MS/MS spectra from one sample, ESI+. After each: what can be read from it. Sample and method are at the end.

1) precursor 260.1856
90.0918 [1000] <C4H12NO+ (loss of C9H14O3)>
97.1016 [187] <C7H13+ (loss of C6H13NO4)>
125.0962 [277]
155.1087 [241]
170.1174 [885] <C9H16NO2+ (loss of C4H10O2)>
175.0302 [193]
189.1119 [184] <C9H17O4+ (loss of C4H9N)>
242.1749 [963] <C13H24NO3+ (loss of H2O)>
243.1783 [174]
260.1855 [559] <C13H26NO4+ (precursor)>
Best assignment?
Ion formula C13H26NO4+; adduct and structure open. Estimated probability 1.00. RT = 2.8 min

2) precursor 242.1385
81.0704 [86] <C6H9+ (loss of C6H11NO4)>
95.0860 [88] <C7H11+ (loss of C5H9NO4)>
123.1169 [110] <C9H15+ (loss of C3H5NO4)>
168.1381 [208] <C10H18NO+ (loss of C2H2O3)>
182.1538 [192]
196.1331 [1000] <C11H18NO2+ (loss of CH2O2)>
197.1363 [149]
200.1644 [94]
207.1377 [79]
242.1382 [233] <C12H20NO4+ (precursor)>
Annotation?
Ion C12H20NO4+, likely [M+H]+ of C12H19NO4; structure open. Estimated probability 0.79. RT = 3.0 min.
Possible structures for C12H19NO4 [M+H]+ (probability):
  0.07 CCC(C)(C)C(=O)C(=O)N1CCCC1C(=O)O
  0.04 CCCCCCC(=O)N1C(=O)CCC1C(=O)O (in silico)
  0.89 other

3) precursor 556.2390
147.0439 [62] <C9H7O2+>
167.0702 [288] <C9H11O3+>
175.0752 [394] <C11H11O2+>
181.0858 [321] <C10H13O3+>
193.0861 [81] <C11H13O3+>
301.1069 [141] <C17H17O5+>
303.1273 [66]
329.1379 [195] <C19H21O5+>
347.1485 [1000] <C19H23O6+>
348.1517 [266]
Best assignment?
Ion C26H38NO12+, likely [M+NH4]+ of C26H34O12; structure open. Class: 2-arylbenzofuran flavonoids. Estimated probability 1.00. RT = 2.1 min

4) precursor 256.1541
93.0704 [461] <C7H9+ (loss of C6H13NO4)>
95.0859 [1000] <C7H11+ (loss of C6H11NO4)>
99.0444 [376] <C5H7O2+ (loss of C8H15NO2)>
101.0601 [426] <C5H9O2+ (loss of C8H13NO2)>
107.0494 [964] <C7H7O+ (loss of C6H15NO3)>
109.1014 [406] <C8H13+ (loss of C5H9NO4)>
137.0960 [625] <C9H13O+ (loss of C4H9NO3)>
149.0598 [389]
179.1068 [533] <C11H15O2+ (loss of C2H7NO2)>
181.1223 [382] <C11H17O2+ (loss of C2H5NO2)>
What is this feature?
Ion formula probably C13H22NO4+. Estimated probability 0.85. RT = 3.0 min

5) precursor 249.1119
129.0699 [61] <C10H9+ (loss of C4H8O4)>
131.0856 [111] <C10H11+ (loss of C4H6O4)>
157.0647 [53] <C11H9O+ (loss of C3H8O3)>
159.0803 [219] <C11H11O+ (loss of C3H6O3)>
161.0960 [68] <C11H13O+ (loss of C3H4O3)>
187.0752 [179] <C12H11O2+ (loss of C2H6O2)>
189.0909 [98] <C12H13O2+ (loss of C2H4O2)>
204.0780 [98] <C12H12O3+•>
231.1014 [69] <C14H15O3+ (loss of H2O)>
249.1118 [1000] <C14H17O4+ (precursor)>
Annotation?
Level 3: related to the [M+H-H2O]+ ion of 1-[3-hydroxy-2-(2-hydroxypropan-2-yl)-2,3-dihydro-1-benzofuran-5-yl]ethanone, CC(=O)c1ccc2c(c1)C(O)C(C(C)(C)O)O2, with +CH2O (+30.0106 Da). (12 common, 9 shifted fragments) Ion formula C14H17O4+. The formula is firmer than the structure. RT = 2.9 min

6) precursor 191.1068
105.0702 [457] <C8H9+ (loss of C4H6O2)>
109.0651 [657] <C7H9O+ (loss of C5H6O)>
133.0648 [386] <C9H9O+ (loss of C3H6O)>
133.1012 [591] <C10H13+ (loss of C2H2O2)>
145.1011 [769] <C11H13+ (loss of CH2O2)>
147.1168 [306] <C11H15+ (loss of CO2)>
161.0596 [497] <C10H9O2+ (loss of C2H6)>
163.1116 [496] <C11H15O+ (loss of CO)>
173.0961 [312] <C12H13O+ (loss of H2O)>
191.1064 [1000] <C12H15O2+ (precursor)>
Which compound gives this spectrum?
Ion formula C12H15O2+; adduct and structure open. Estimated probability 1.00. RT = 3.1 min

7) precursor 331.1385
83.0497 [290] <C5H7O+>
101.0601 [879] <C5H9O2+>
111.0443 [1000] <C6H7O2+>
129.0547 [710] <C6H9O3+>
137.0596 [211] <C8H9O2+ (loss of C7H14O6)>
147.0651 [333] <C6H11O4+ (loss of C9H12O4)>
163.0752 [249] <C10H11O2+ (loss of C5H12O6)>
185.0808 [261] <C9H13O4+ (loss of C6H10O4)>
203.0912 [218] <C9H15O5+ (loss of C6H8O3)>
331.1394 [399] <C15H23O8+ (precursor)>
What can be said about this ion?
Ion formula probably C15H23O8+. Estimated probability 0.59. RT = 2.6 min

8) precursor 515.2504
89.0602 [151] <C4H9O2+>
103.0393 [149] <C4H7O3+>
107.0858 [185] <C8H11+>
127.0390 [194] <C6H7O3+>
133.1012 [833] <C10H13+>
137.0961 [400] <C9H13O+>
145.0495 [133] <C6H9O4+>
151.0389 [216] <C8H7O3+>
191.1429 [1000] <C13H19O+>
192.1462 [161]
What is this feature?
Ion C25H39O11+, likely [M+H]+ of C25H38O11; structure open. Class: Saccharolipids. Estimated probability 0.99. RT = 3.0 min.
Possible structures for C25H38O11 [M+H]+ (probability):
  0.08 CC1=CC(=O)CC(C)(C)C1C=CC(C)OC1OC(CO)C(O)C(OC(=O)CC(C)(O)CC(=O)O)C1O (in silico)
  0.07 CC1=CC(=O)CC(C)(C)C1C=CC(C)OC1OC(COC(=O)CC(C)(O)CC(=O)O)C(O)C(O)C1O (in silico)
  0.85 other

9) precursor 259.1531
81.0704 [396] <C6H9+ (loss of C7H14O5)>
93.0703 [343] <C7H9+ (loss of C6H14O5)>
95.0859 [215] <C7H11+ (loss of C6H12O5)>
97.0652 [184] <C6H9O+ (loss of C7H14O4)>
97.1016 [311] <C7H13+ (loss of C6H10O5)>
107.0858 [189] <C8H11+ (loss of C5H12O5)>
121.1013 [787]
139.1116 [1000] <C9H15O+ (loss of C4H8O4)>
203.1276 [952] <C10H19O4+ (loss of C3H4O)>
215.1309 [326]
What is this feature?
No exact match. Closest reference: 10-Methoxy-10-oxodecanoic acid, COC(=O)CCCCCCCCC(=O)O ([M+H]+ 217.1434), shifted by +42.0106 (+C2H2O). (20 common, 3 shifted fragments) Ion C13H23O5+, neutral C13H22O5. The formula is firmer than the structure. RT = 3.1 min

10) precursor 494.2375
107.0494 [1000] <C7H7O+>
108.0527 [91]
133.0648 [665] <C9H9O+>
134.0681 [71]
149.0596 [80] <C9H9O2+>
177.0909 [116] <C11H13O2+>
191.1065 [129] <C12H15O2+>
297.1482 [200] <C19H21O3+ (loss of C6H15NO6)>
298.1515 [47]
315.1586 [51] <C19H23O4+ (loss of C6H13NO5)>
Annotation?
C25H32O9, seen as [M+NH4]+. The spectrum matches 1,7-bis(4-hydroxyphenyl)-5-[(2R,3R,4S,5S,6R)-3,4,5-trihydroxy-6-(hydroxymethyl)oxan-2-yl]oxyheptan-3-one, Oc1ccc(CCC(=O)CC(CCc2ccc(O)cc2)OC2OC(CO)C(O)C(O)C2O)cc1 (MSI level 2). Regioisomers cannot be ruled out by MS2. Compound class: Diarylheptanoids. RT = 2.9 min

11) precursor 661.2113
149.0598 [62] <C9H9O2+>
151.0390 [150] <C8H7O3+>
155.0703 [39]
177.0546 [337] <C10H9O3+>
181.0495 [1000] <C9H9O4+>
182.0529 [102]
199.0600 [71] <C9H11O5+>
273.1118 [54] <C16H17O4+>
301.1064 [83] <C17H17O5+>
325.0916 [54] <C15H17O8+>
Annotation?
Ion formula C32H37O15+; adduct and structure open. Estimated probability 0.98. RT = 2.9 min

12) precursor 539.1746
125.0598 [47] <C7H9O2+>
151.0388 [57] <C8H7O3+>
155.0701 [47] <C8H11O3+>
179.0701 [35]
181.0494 [1000] <C9H9O4+>
182.0527 [110]
197.0806 [124] <C10H13O4+>
199.0599 [67] <C9H11O5+>
219.1014 [190] <C13H15O3+>
325.0914 [58] <C15H17O8+>
Which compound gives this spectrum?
Ion C25H31O13+, likely [M+H]+ of C25H30O13; structure open. Class: Tannins. Estimated probability 0.99. RT = 2.6 min.
Possible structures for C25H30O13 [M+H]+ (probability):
  0.09 COc1cc(C(=O)CCO)ccc1OC1OC(COC(=O)c2cc(OC)c(O)c(OC)c2)C(O)C(O)C1O (in silico)
  0.03 COc1cc(C(=O)CCOC2OC(COC(=O)c3cc(OC)c(O)c(OC)c3)C(O)C(O)C2O)ccc1O (in silico)
  0.88 other

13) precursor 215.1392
95.0859 [58] <C7H11+ (loss of C3H8N2O3)>
109.1014 [189] <C8H13+ (loss of C2H6N2O3)>
119.0856 [39]
137.0960 [193] <C9H13O+ (loss of CH6N2O2)>
154.1225 [1000] <C9H16NO+ (loss of CH3NO2)>
155.1259 [126]
172.1330 [412] <C9H18NO2+ (loss of HNCO)>
173.1363 [51]
197.1284 [35]
Which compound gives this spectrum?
Ion C10H19N2O3+, likely [M+H]+ of C10H18N2O3; structure open. Estimated probability 0.95. RT = 2.3 min.
Possible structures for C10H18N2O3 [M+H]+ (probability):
  0.39 Dethiobiotin, CC1NC(=O)NC1CCCCCC(=O)O
  0.04 2-[1-[(carbamoylamino)methyl]cyclohexyl]acetic acid, NC(=O)NCC1(CC(=O)O)CCCCC1
  0.57 other

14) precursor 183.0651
95.0495 [671] <C6H7O+ (loss of C3H4O3)>
96.0528 [48]
123.0441 [1000] <C7H7O2+ (loss of C2H4O2)>
124.0474 [99]
125.0597 [164] <C7H9O2+ (loss of C2H2O2)>
140.0467 [257] <C7H8O3+•>
153.0545 [410] <C8H9O3+ (loss of CH2O)>
154.0623 [115] <C8H10O3+•>
155.0701 [366] <C8H11O3+ (loss of CO)>
183.0654 [104] <C9H11O4+ (precursor)>
Annotation?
Ion C9H11O4+, likely [M+H]+ of C9H10O4; structure open. Estimated probability 0.98. RT = 2.3 min.
Possible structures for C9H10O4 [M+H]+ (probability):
  0.29 Syringaldehyde, COc1cc(C=O)cc(OC)c1O
  0.03 5-hydroxy-2,4-dimethoxybenzaldehyde, COc1cc(OC)c(C=O)cc1O
  0.03 4-hydroxy-2,5-dimethoxybenzaldehyde, COc1cc(C=O)c(OC)cc1O
  0.65 other

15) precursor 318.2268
76.0399 [1000] <C2H6NO2+>
81.0704 [179] <C6H9+>
95.0859 [240] <C7H11+>
107.0858 [147] <C8H11+>
109.1014 [204] <C8H13+>
167.0338 [287]
176.1182 [217]
189.1636 [386] <C14H21+ (loss of C2H11NO5)>
207.1742 [271] <C14H23O+ (loss of C2H9NO4)>
282.2059 [525] <C16H28NO3+ (loss of 2 H2O)>
Which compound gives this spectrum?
Ion C16H32NO5+, likely [M+H]+ of C16H31NO5; structure open. Class: Carboxylic acids and derivatives. Estimated probability 0.96. RT = 2.9 min

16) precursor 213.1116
107.0494 [368] <C7H7O+ (loss of C4H10O3)>
109.0651 [217] <C7H9O+ (loss of C4H8O3)>
127.1118 [211] <C8H15O+ (loss of C3H2O3)>
135.0804 [269]
137.0960 [224] <C9H13O+ (loss of C2H4O3)>
153.0910 [233] <C9H13O2+ (loss of C2H4O2)>
155.1065 [287] <C9H15O2+ (loss of C2H2O2)>
163.0752 [297] <C10H11O2+ (loss of CH6O2)>
167.0701 [1000] <C9H11O3+ (loss of C2H6O)>
195.1014 [340] <C11H15O3+ (loss of H2O)>
What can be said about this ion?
Ion formula C11H17O4+; adduct and structure open. Class: Phenols. Estimated probability 1.00. RT = 2.1 min

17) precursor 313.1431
151.0389 [1000] <C8H7O3+ (loss of C11H14O)>
152.0422 [107]
209.1168 [219] <C12H17O3+ (loss of C7H4O)>
211.0752 [264] <C14H11O2+ (loss of C5H10O2)>
237.0907 [332] <C16H13O2+ (loss of C3H8O2)>
249.0904 [211] <C17H13O2+ (loss of C2H8O2)>
249.1269 [108] <C18H17O+ (loss of CH2O2 + H2O)>
259.1113 [250] <C19H15O+ (loss of 3 H2O)>
277.1218 [456] <C19H17O2+ (loss of 2 H2O)>
278.1251 [118]
Which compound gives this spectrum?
Ion formula C19H21O4+; adduct and structure open. Estimated probability 0.98. RT = 2.6 min

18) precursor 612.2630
151.0389 [1000] <C8H7O3+>
152.0424 [86]
169.0494 [153] <C8H9O4+>
181.0494 [60] <C9H9O4+>
184.0732 [97]
247.1323 [52] <C15H19O3+>
265.1432 [316] <C15H21O4+>
266.1465 [59]
295.0813 [65] <C14H15O7+>
313.0913 [146] <C14H17O8+>
What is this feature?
Ion C29H42NO13+, likely [M+NH4]+ of C29H38O13; structure open. Estimated probability 0.97. RT = 3.0 min.
Possible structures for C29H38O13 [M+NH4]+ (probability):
  0.44 COc1cc(C(=O)OCC2OC(OC3CC4(C)COC(C)(C3)C4(O)C=CC(C)=CC(=O)O)C(O)C(O)C2O)ccc1O
  0.56 other

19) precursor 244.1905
86.0969 [58] <C5H12N+ (loss of C8H14O3)>
95.0860 [34] <C7H11+ (loss of C6H15NO3)>
97.1016 [33] <C7H13+ (loss of C6H13NO3)>
125.0962 [47]
142.1226 [60]
189.1123 [37]
198.1852 [1000] <C12H24NO+ (loss of CH2O2)>
199.1885 [157]
244.1906 [150] <C13H26NO3+ (precursor)>
Annotation?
Level 3: related to the [M+H]+ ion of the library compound, CCC=CCCCNC(C(=O)O)C(C)C, with +CH2O (+30.0106 Da). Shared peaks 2, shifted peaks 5. That gives C13H25NO3 ([M+H]+). Treat the relationship as a lead only. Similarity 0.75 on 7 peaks. RT = 2.8 min

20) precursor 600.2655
167.0702 [147] <C9H11O3+>
181.0494 [40]
187.0751 [38] <C12H11O2+>
193.0857 [37]
205.0470 [48]
249.1119 [1000] <C14H17O4+>
250.1152 [182]
405.1894 [38]
Identity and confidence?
[M+NH4]+ of Lyoniresinol 9'-glucoside (C28H38O13); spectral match. COc1cc(C2c3c(cc(OC)c(O)c3OC)CC(CO)C2COC2OC(CO)C(O)C(O)C2O)cc(OC)c1O The spectrum does not separate it from COc1cc(C2c3cc(OC)c(OC4OC(CO)C(O)C(O)C4O)c(OC)c3CC(CO)C2CO)cc(OC)c1O. Belongs to Lignans, neolignans and related compounds > Lignan glycosides. RT = 2.4 min

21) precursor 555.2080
137.0596 [120] <C8H9O2+>
155.0702 [39]
181.0494 [1000] <C9H9O4+>
182.0528 [108]
199.0600 [61] <C9H11O5+>
325.0914 [50] <C15H17O8+>
343.1018 [41] <C15H19O9+>
Annotation?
Ion C26H35O13+, likely [M+H]+ of C26H34O13; structure open. Class: Tannins. Estimated probability 0.99. RT = 2.6 min.
Possible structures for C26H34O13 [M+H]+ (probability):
  0.12 COc1cc(C(=O)OCC2OC(Oc3c(OC)cc(CCCO)cc3OC)C(O)C(O)C2O)cc(OC)c1O (in silico)
  0.88 other

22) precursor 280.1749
97.1015 [309] <C7H13+ (loss of C5H13NO6)>
107.0858 [88] <C8H11+ (loss of C4H15NO6)>
125.0962 [511]
171.1013 [162] <C9H15O3+ (loss of C3H11NO3)>
189.1120 [654] <C9H17O4+ (loss of C3H9NO2)>
190.1153 [78]
227.1275 [1000] <C12H19O4+ (loss of 2 H2O + NH3)>
228.1309 [167]
245.1380 [845] <C12H21O5+ (loss of H2O + NH3)>
246.1413 [142]
Identity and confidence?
Ion C12H26NO6+, likely [M+NH4]+ of C12H22O6; structure open. Estimated probability 0.99. RT = 2.7 min

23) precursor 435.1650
107.0495 [153] <C7H7O+>
167.0702 [1000] <C9H11O3+>
168.0736 [116]
181.0494 [826] <C9H9O4+>
221.0805 [102] <C12H13O4+>
233.0805 [555] <C13H13O4+>
234.0842 [91]
263.0914 [91] <C14H15O5+ (loss of C8H12O4)>
417.1539 [345] <C22H25O8+ (loss of H2O)>
418.1572 [98]
Annotation?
Ion C22H27O9+, likely [M+H]+ of C22H26O9; structure open. Class: Furanoid lignans. Estimated probability 0.99. RT = 2.5 min.
Possible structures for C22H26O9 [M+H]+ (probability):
  0.45 Ciwujiatone, COc1cc(C(=O)C2COC(c3cc(OC)c(O)c(OC)c3)C2CO)cc(OC)c1O
  0.03 COc1cc(C2OCC3C2COC3(O)c2cc(OC)c(O)c(OC)c2)cc(OC)c1O (in silico)
  0.52 other

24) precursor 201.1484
81.0704 [279] <C6H9+ (loss of C5H12O3)>
93.0703 [328] <C7H9+ (loss of C4H12O3)>
95.0495 [158] <C6H7O+ (loss of C5H14O2)>
95.0859 [601] <C7H11+ (loss of C4H10O3)>
97.0652 [1000] <C6H9O+ (loss of C5H12O2)>
99.0808 [833] <C6H11O+ (loss of C5H10O2)>
121.0650 [179] <C8H9O+ (loss of C3H12O2)>
137.1325 [192] <C10H17+ (loss of CH2O2 + H2O)>
165.1274 [213] <C11H17O+ (loss of 2 H2O)>
183.1379 [717] <C11H19O2+ (loss of H2O)>
Annotation?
Ion formula C11H21O3+; adduct and structure open. Estimated probability 1.00. RT = 1.9 min

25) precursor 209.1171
81.0340 [1000] <C5H5O+ (loss of C7H12O2)>
81.0704 [738] <C6H9+ (loss of C6H8O3)>
93.0703 [724] <C7H9+ (loss of C5H8O3)>
99.0444 [599] <C5H7O2+ (loss of C7H10O)>
107.0495 [628] <C7H7O+ (loss of C5H10O2)>
107.0858 [548] <C8H11+ (loss of C4H6O3)>
121.1013 [792]
145.1010 [763] <C11H13+ (loss of CH2O2 + H2O)>
149.0597 [701] <C9H9O2+ (loss of C3H8O)>
163.1116 [698] <C11H15O+ (loss of CH2O2)>
Which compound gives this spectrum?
Ion formula C12H17O3+; adduct and structure open. Estimated probability 1.00. RT = 2.9 min

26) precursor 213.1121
79.0548 [284] <C6H7+ (loss of C5H10O4)>
81.0704 [264] <C6H9+ (loss of C5H8O4)>
93.0703 [325] <C7H9+ (loss of C4H8O4)>
97.1016 [505] <C7H13+ (loss of C4H4O4)>
107.0858 [448] <C8H11+ (loss of C3H6O4)>
109.1014 [278] <C8H13+ (loss of C3H4O4)>
121.1013 [465]
125.0962 [1000]
167.1066 [368] <C10H15O2+ (loss of CH2O2)>
213.1118 [926] <C11H17O4+ (precursor)>
What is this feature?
Ion formula C11H17O4+; adduct and structure open. Estimated probability 1.00. RT = 3.1 min

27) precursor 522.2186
85.0290 [552] <C4H5O2+>
97.0288 [203] <C5H5O2+>
103.0393 [733] <C4H7O3+>
127.0391 [1000] <C6H7O3+>
145.0495 [645] <C6H9O4+>
163.0601 [385] <C6H11O5+>
181.0858 [491] <C10H13O3+>
199.0963 [377] <C10H15O4+>
265.1071 [175] <C14H17O5+>
307.1195 [165]
Annotation?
Ion C22H36NO13+, likely [M+NH4]+ of C22H32O13; structure open. Estimated probability 0.99. RT = 2.0 min

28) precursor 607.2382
155.0703 [35]
181.0494 [1000] <C9H9O4+>
182.0529 [104]
193.0858 [43] <C11H13O3+>
199.0601 [59] <C9H11O5+>
265.1432 [221] <C15H21O4+>
266.1464 [44]
325.0917 [59] <C15H17O8+>
Best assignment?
Ion formula C30H39O13+; adduct and structure open. Estimated probability 0.98. RT = 3.0 min

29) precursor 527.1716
137.0597 [30] <C8H9O2+>
151.0770 [18]
163.0771 [21]
181.0516 [19]
233.0780 [57] <C11H14NaO4+>
267.1565 [30] <C13H24NaO4+>
283.1517 [37] <C13H24NaO5+>
317.0838 [325] <C11H18NaO9+>
318.0874 [49]
527.1728 [1000] <C22H32NaO13+ (precursor)>
What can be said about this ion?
Ion C22H32NaO13+, likely [M+Na]+ of C22H32O13; structure open. Estimated probability 0.98. RT = 2.2 min.
Possible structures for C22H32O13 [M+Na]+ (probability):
  0.18 COc1cc(C=CCO)cc(OC)c1OC1OC(COC2OCC(O)(CO)C2O)C(O)C(O)C1O
  0.82 other

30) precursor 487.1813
85.0298 [544]
103.0393 [372] <C4H7O3+>
127.0391 [733] <C6H7O3+>
145.0496 [417] <C6H9O4+>
181.0858 [632] <C10H13O3+>
209.0807 [1000] <C11H13O4+>
247.0968 [354] <C14H15O4+>
261.1127 [303] <C15H17O4+>
265.1064 [358] <C14H17O5+>
289.1062 [509] <C16H17O5+ (loss of C6H14O7)>
Annotation?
Ion formula C22H31O12+; adduct and structure open. Estimated probability 0.98. RT = 2.0 min

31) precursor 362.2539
76.0399 [1000] <C2H6NO2+>
81.0704 [476] <C6H9+>
95.0859 [716] <C7H11+>
109.1014 [604] <C8H13+>
121.1013 [262]
215.1792 [312] <C16H23+ (loss of C2H13NO6)>
233.1897 [421] <C16H25O+ (loss of C2H11NO5)>
251.2002 [931] <C16H27O2+ (loss of C2H9NO4)>
308.2215 [406] <C18H30NO3+ (loss of 3 H2O)>
326.2321 [757] <C18H32NO4+ (loss of 2 H2O)>
Best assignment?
Ion C18H36NO6+, likely [M+H]+ of C18H35NO6; structure open. Class: Carboxylic acids and derivatives. Estimated probability 0.99. RT = 2.9 min.
Possible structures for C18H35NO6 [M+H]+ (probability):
  0.16 O=C(O)CNC(=O)CCCCCCCC(O)C(O)CCCCCCO (in silico)
  0.84 other

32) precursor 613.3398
167.0702 [67] <C9H11O3+>
181.0494 [136] <C9H9O4+>
233.0805 [32] <C13H13O4+>
235.0961 [18] <C13H15O4+>
251.0907 [8] <C13H15O5+>
255.1012 [12] <C16H15O3+>
263.0911 [8] <C14H15O5+>
417.1539 [48]
418.1573 [10]
613.3401 [1000] <C26H54NaO14+ (precursor)>
What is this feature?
[M+Na]+ of C26H54O14: HO-PEG13-OH, OCCOCCOCCOCCOCCOCCOCCOCCOCCOCCOCCOCCOCCO. Class: Organooxygen compounds. Another ion of the same compound would help confirm this. Estimated probability 0.91. RT = 2.5 min

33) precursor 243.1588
95.0495 [573] <C6H7O+ (loss of C7H16O3)>
99.0444 [519] <C5H7O2+ (loss of C8H16O2)>
107.0858 [530] <C8H11+ (loss of C5H12O4)>
109.0650 [400] <C7H9O+ (loss of C6H14O3)>
123.0805 [626]
125.0961 [479]
149.0959 [686] <C10H13O+ (loss of C3H10O3)>
153.0908 [442] <C9H13O2+ (loss of C4H10O2)>
207.1378 [1000] <C13H19O2+ (loss of 2 H2O)>
225.1483 [260] <C13H21O3+ (loss of H2O)>
Identity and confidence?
Ion formula C13H23O4+; adduct and structure open. Estimated probability 1.00. RT = 2.1 min

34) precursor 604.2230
155.0702 [38]
167.0702 [112] <C9H11O3+>
177.0546 [82] <C10H9O3+>
181.0495 [1000] <C9H9O4+>
182.0528 [116]
199.0600 [89] <C9H11O5+>
209.0807 [62] <C11H13O4+>
227.0914 [58] <C11H15O5+>
325.0913 [75] <C15H17O8+>
343.1022 [50] <C15H19O9+>
Which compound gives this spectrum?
Ion C26H38NO15+, likely [M+NH4]+ of C26H34O15; structure open. Class: Tannins. Estimated probability 1.00. RT = 2.1 min.
Possible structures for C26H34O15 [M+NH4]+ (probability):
  0.45 COc1cc(C(=O)OCC2OC(OC(CO)C(O)c3cc(OC)c(O)c(OC)c3)C(O)C(O)C2O)cc(OC)c1O
  0.10 COc1cc(C(=O)OCC2OC(Oc3c(OC)cc(C(O)C(O)CO)cc3OC)C(O)C(O)C2O)cc(OC)c1O (in silico)
  0.45 other

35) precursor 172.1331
76.0399 [82] <C2H6NO2+ (loss of C7H12)>
95.0859 [118] <C7H11+ (loss of C2H7NO2)>
99.0808 [70] <C6H11O+ (loss of C3H7NO)>
109.1014 [420] <C8H13+ (loss of CH5NO2)>
119.0856 [94] <C9H11+ (loss of 2 H2O + NH3)>
137.0960 [117] <C9H13O+ (loss of H2O + NH3)>
148.9769 [70]
154.1225 [1000] <C9H16NO+ (loss of H2O)>
155.1260 [118]
172.1330 [370] <C9H18NO2+ (precursor)>
What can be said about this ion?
Ion formula C9H18NO2+; adduct and structure open. Estimated probability 1.00. RT = 2.3 min

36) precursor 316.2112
89.0602 [674] <C4H9O2+>
137.0597 [1000] <C8H9O2+ (loss of C8H21NO3)>
149.0597 [407] <C9H9O2+ (loss of C7H21NO3)>
151.0753 [762] <C9H11O2+ (loss of C7H19NO3)>
175.0753 [490]
181.0493 [366]
209.1170 [905]
253.1435 [711] <C14H21O4+ (loss of C2H9NO)>
261.0419 [416]
270.2059 [469] <C15H28NO3+ (loss of CH2O2)>
What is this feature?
Ion formula C16H30NO5+; adduct and structure open. Estimated probability 0.94. RT = 2.6 min

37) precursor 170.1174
79.0548 [340] <C6H7+ (loss of C3H9NO2)>
83.0860 [611] <C6H11+ (loss of C3H5NO2)>
93.0703 [250] <C7H9+ (loss of C2H7NO2)>
97.1015 [916] <C7H13+ (loss of C2H3NO2)>
107.0858 [903] <C8H11+ (loss of CH5NO2)>
124.1122 [382] <C8H14N+ (loss of CH2O2)>
125.0962 [1000]
135.0804 [416]
142.1226 [306] <C8H16NO+ (loss of CO)>
170.1173 [674] <C9H16NO2+ (precursor)>
Which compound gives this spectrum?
Ion formula C9H16NO2+; adduct and structure open. Estimated probability 1.00. RT = 2.2 min

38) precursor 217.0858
131.0854 [41] <C10H11+ (loss of C3H2O3)>
156.0569 [267] <C11H8O+•>
159.0826 [56]
159.1167 [49]
174.0674 [44] <C11H10O2+•>
184.0518 [67] <C12H8O2+•>
189.0908 [118] <C12H13O2+ (loss of CO)>
201.0908 [46]
202.0623 [173] <C12H10O3+•>
217.0858 [1000] <C13H13O3+ (precursor)>
Identity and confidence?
Ion formula C13H13O3+; adduct and structure open. Estimated probability 1.00. RT = 2.7 min

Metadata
Source given for the study: environmental samples
Instrument: Q Exactive
Sample metadata: material: surface swab; setting: roommates apartment; extract: 50% ethanol swab
Title: MS Human Habitat Group 4
Tags: Room, floor, furniture, environment
